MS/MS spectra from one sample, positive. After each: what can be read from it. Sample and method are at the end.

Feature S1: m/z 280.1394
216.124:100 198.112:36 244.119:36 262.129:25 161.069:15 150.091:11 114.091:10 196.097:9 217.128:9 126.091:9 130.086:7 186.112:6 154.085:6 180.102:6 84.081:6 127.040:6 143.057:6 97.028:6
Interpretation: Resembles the [M+H]+ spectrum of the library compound (CC(C)CC(NC(C=O)C(O)C(O)C(O)CO)C(=O)O, m/z 294.1547); the precursor differs by -CH2. (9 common, 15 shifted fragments) That gives C11H21NO7 ([M+H]+). The link is tentative. Observed at 20 s.

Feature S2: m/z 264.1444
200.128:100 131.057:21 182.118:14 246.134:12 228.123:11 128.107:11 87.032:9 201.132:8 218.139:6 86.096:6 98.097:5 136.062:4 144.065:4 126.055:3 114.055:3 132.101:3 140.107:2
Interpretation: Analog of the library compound (CC(C)(C)C(N)C(=O)OCC(=O)C(O)C(O)C(O)CO); mass difference -30.0106, -CH2O. (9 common, 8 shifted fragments) Formula C11H21NO6, [M+H]+. Treat the relationship as a lead only. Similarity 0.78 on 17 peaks. Observed at 23 s.

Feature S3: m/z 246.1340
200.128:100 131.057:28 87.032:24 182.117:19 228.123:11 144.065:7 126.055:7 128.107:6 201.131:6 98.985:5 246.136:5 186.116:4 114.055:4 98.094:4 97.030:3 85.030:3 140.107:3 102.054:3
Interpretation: The ion is C11H20NO5+. Likely class: Carboxylic acids and derivatives. Confidence 0.99. Observed at 24 s.
Ranked candidates for C11H19NO5 [M+H]+: CC(C)CC(C(=O)O)N1CC(O)CC1C(=O)O, p=0.12 | something else, p=0.88

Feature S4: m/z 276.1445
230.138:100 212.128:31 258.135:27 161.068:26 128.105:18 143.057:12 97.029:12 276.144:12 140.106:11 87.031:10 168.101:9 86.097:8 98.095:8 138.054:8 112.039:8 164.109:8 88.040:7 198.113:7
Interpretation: The ion is C12H22NO6+. Likely class: Carboxylic acids and derivatives. Confidence 1.00. Observed at 25 s.
Ranked candidates for C12H23NO7 [M+H-H2O]+: CC(C)CC(NCC(=O)C(O)C(O)C(O)CO)C(=O)O, p=0.18 | CC(C)CC(NC(C=O)C(O)C(O)C(O)CO)C(=O)O, p=0.16 | something else, p=0.66

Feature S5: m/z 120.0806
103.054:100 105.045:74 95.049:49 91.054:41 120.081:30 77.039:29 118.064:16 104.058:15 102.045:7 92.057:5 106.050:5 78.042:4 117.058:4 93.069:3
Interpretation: The ion is C8H10N+. Possibly formed in the source. Confidence 1.00. Observed at 32 s.

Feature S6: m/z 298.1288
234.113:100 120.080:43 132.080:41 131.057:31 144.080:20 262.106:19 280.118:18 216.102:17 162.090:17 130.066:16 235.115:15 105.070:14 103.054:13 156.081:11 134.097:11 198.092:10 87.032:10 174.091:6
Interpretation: Likely formula C14H19NO6 ([M+H]+, ion C14H20NO6+). Likely class: Carboxylic acids and derivatives. Confidence 0.99. Observed at 34 s.
Ranked candidates for C14H19NO6 [M+H]+: O=C(O)C(Cc1ccccc1)NCC1(O)OCC(O)C1O, p=0.28 | O=CC(NC(Cc1ccccc1)C(=O)O)C(O)C(O)CO (in silico), p=0.05 | O=C(O)C(Cc1ccccc1)N=CC(O)C(O)C(O)CO (in silico), p=0.03 | something else, p=0.64

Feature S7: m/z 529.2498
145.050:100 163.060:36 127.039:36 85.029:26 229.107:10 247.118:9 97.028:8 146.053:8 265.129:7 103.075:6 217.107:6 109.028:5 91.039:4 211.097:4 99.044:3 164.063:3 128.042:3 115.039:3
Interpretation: The ion is C22H41O14+. Confidence 0.97. Observed at 37 s.

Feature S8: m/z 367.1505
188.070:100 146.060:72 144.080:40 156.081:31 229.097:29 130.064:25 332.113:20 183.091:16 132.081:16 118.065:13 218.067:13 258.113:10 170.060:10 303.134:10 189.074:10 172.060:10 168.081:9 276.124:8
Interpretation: C17H22N2O7, [M+H]+: 1-beta-D-Glucopyranosyl-L-tryptophan or an isomer (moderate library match). OCC1OC(n2cc(CC(N)C(=O)O)c3ccccc32)C(O)C(O)C1O. Class: Nucleoside and nucleotide analogues. Observed at 53 s.

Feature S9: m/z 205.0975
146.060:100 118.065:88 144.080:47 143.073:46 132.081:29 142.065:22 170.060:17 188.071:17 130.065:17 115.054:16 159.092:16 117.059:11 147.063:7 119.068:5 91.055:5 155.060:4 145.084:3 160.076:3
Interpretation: [M+H]+ of Tryptophan (C11H12N2O2); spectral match. c1cccc2c(CC(N)C(=O)O)c[nH]c12 A positional isomer or stereoisomer could give the same spectrum. Class: Organoheterocyclic compounds / Indoles and derivatives. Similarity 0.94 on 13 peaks. Observed at 55 s.

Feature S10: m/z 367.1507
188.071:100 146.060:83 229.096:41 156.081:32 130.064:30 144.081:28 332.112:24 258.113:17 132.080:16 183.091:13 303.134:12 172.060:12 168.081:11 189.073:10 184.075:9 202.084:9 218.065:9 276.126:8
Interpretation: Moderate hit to 1-beta-D-Glucopyranosyl-L-tryptophan, c12ccccc1c(CC(N)C(=O)O)cn2C1OC(CO)C(O)C(O)C1O; C17H22N2O7 as [M+H]+. The formula is firmer than the structure. (Nucleosides, nucleotides, and analogues > Nucleoside and nucleotide analogues). Observed at 55 s.

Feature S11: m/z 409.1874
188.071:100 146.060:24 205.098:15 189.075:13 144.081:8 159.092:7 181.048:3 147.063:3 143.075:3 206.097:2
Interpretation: The ion is C22H25N4O4+. Likely class: Indoles and derivatives. Confidence 0.99. Observed at 59 s.
Ranked candidates for C11H12N2O2 [2M+H]+: Tryptophan, NC(Cc1c[nH]c2ccccc12)C(=O)O, p=0.30 | something else, p=0.70

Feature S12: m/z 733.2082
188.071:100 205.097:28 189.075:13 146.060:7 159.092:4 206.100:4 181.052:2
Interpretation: Formula only (level 4): C26H33FN8O16, [M+H]+. Observed at 60 s.

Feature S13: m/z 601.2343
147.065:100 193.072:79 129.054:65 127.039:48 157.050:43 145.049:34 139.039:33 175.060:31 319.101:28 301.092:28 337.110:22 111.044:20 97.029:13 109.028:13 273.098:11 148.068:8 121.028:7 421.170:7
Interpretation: The ion is C24H41O17+. Confidence 0.99. Observed at 65 s.

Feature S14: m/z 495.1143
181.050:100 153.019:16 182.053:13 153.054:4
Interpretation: The ion is C22H23O13+. Confidence 0.98. Observed at 119 s.

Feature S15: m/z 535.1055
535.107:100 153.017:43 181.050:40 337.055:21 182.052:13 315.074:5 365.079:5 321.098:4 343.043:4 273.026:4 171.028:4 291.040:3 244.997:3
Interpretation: Likely formula C22H24O14 ([M+Na]+, ion C22H24NaO14+). Likely class: Tannins. Confidence 0.97. Observed at 122 s.
Ranked candidates for C22H24O14 [M+Na]+: COc1cc(C(=O)OC2OC(COC(=O)c3cc(O)c(O)c(O)c3)C(O)C(O)C2O)cc(OC)c1O (in silico), p=0.14 | COc1cc(C(=O)OCC2OC(OC(=O)c3cc(O)c(O)c(O)c3)C(O)C(O)C2O)cc(OC)c1O, p=0.04 | COc1cc(C(=O)OCC2OC(O)C(O)C(OC(=O)c3cc(O)c(O)c(O)c3)C2O)cc(OC)c1O (in silico), p=0.03 | something else, p=0.79

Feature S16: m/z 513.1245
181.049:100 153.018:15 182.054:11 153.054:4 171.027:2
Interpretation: The ion is C22H25O14+. Likely class: Tannins. Confidence 0.99. Observed at 125 s.

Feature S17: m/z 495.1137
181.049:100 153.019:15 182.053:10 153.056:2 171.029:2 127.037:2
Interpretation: The ion is C22H23O13+. Confidence 0.98. Observed at 156 s.

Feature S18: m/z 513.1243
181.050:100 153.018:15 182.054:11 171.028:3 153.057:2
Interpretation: The ion is C22H25O14+. Likely class: Tannins. Confidence 0.99. Observed at 157 s.

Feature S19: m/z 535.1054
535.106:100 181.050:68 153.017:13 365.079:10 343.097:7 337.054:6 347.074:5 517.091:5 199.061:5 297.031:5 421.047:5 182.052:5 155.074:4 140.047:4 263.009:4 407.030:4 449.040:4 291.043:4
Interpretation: Likely formula C22H24O14 ([M+Na]+, ion C22H24NaO14+). Likely class: Tannins. This ion alone may not settle the call. Confidence 0.91. Observed at 158 s.

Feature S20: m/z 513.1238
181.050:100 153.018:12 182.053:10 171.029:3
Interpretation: The ion is C22H25O14+. Likely class: Tannins. Confidence 0.99. Observed at 158 s.

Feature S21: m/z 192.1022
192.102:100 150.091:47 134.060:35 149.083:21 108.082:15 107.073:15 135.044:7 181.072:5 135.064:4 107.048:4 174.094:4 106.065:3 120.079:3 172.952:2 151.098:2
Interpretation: The ion is C11H14NO2+. Likely class: Pyridines and derivatives. Confidence 1.00. Observed at 164 s.

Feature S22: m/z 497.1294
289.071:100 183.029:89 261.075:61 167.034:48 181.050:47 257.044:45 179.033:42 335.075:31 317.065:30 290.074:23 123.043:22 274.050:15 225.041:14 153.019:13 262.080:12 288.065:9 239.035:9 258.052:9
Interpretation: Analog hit: Taxifolin-3-glucoside | O=C1c2c(O)cc(O)cc2OC(c2ccc(O)c(O)c2)C1OC1OC(CO)C(O)C(O)C1O | [M+H]+ | delta +30.0106 | +CH2O. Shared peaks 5, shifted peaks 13. Ion C22H25O13+, neutral C22H24O13. Treat the relationship as a lead only. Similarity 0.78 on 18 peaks. Observed at 171 s.

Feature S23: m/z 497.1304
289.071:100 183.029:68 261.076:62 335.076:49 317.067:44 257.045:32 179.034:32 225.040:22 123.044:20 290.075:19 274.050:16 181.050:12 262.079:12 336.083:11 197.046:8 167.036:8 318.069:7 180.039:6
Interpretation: Likely formula C22H24O13 ([M+H]+, ion C22H25O13+). Likely class: Flavonoids. Confidence 1.00. Observed at 173 s.

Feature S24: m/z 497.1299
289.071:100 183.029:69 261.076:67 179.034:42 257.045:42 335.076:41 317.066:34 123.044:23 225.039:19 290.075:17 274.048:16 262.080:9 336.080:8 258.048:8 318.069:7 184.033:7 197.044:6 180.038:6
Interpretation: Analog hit: Taxifolin-3-glucoside | O=C1c2c(O)cc(O)cc2OC(c2ccc(O)c(O)c2)C1OC1OC(CO)C(O)C(O)C1O | [M+H]+ | delta +30.0106 | +CH2O. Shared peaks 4, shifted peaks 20. Formula C22H24O13, [M+H]+. The scaffold is a hypothesis. Observed at 176 s.

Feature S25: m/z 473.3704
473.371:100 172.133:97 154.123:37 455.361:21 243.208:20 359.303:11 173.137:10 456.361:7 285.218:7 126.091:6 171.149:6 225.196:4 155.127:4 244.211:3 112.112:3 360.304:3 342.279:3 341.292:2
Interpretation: Likely formula C24H48N4O5 ([M+H]+, ion C24H49N4O5+). Likely class: Fatty Acyls. Confidence 0.91. Observed at 184 s.

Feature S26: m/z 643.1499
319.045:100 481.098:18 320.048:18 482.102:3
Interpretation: [M+H]+ of C27H30O18; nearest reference O=c1c(OC2OC(CO)C(O)C(O)C2O)c(-c2cc(O)c(O)c(OC3OC(CO)C(O)C(O)C3O)c2)oc2cc(O)cc(O)c12, or a close isomer. Belongs to Phenylpropanoids and polyketides > Flavonoids. Observed at 192 s.

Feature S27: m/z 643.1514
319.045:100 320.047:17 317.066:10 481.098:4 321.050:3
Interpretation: [M+H]+ of C27H30O18: Myricetin 3,3'-digalactoside, O=c1c(OC2OC(CO)C(O)C(O)C2O)c(-c2cc(O)c(O)c(OC3OC(CO)C(O)C(O)C3O)c2)oc2cc(O)cc(O)c12, or an isomer much like it. Likely class: Flavonoids. Confidence 0.93. Observed at 197 s.

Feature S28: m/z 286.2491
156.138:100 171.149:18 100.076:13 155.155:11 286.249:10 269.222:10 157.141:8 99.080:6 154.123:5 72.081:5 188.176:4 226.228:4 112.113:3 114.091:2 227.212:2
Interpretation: The ion is C15H32N3O2+. Confidence 1.00. Observed at 199 s.

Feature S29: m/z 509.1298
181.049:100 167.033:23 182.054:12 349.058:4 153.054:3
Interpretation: The ion is C23H25O13+. Confidence 0.99. Observed at 199 s.
Ranked candidates for C23H24O13 [M+H]+: COc1cc(C(=O)OCC2OC3c4c(cc(O)c(OC)c4O)C(=O)OC3C(O)C2O)cc(OC)c1O, p=0.19 | something else, p=0.81

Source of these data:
Source given for the study: food metagenome
Mass spectrometer: maXis
Material: marigold
Method: dilution 1x
Study: GFOP - subsets - Qemistree
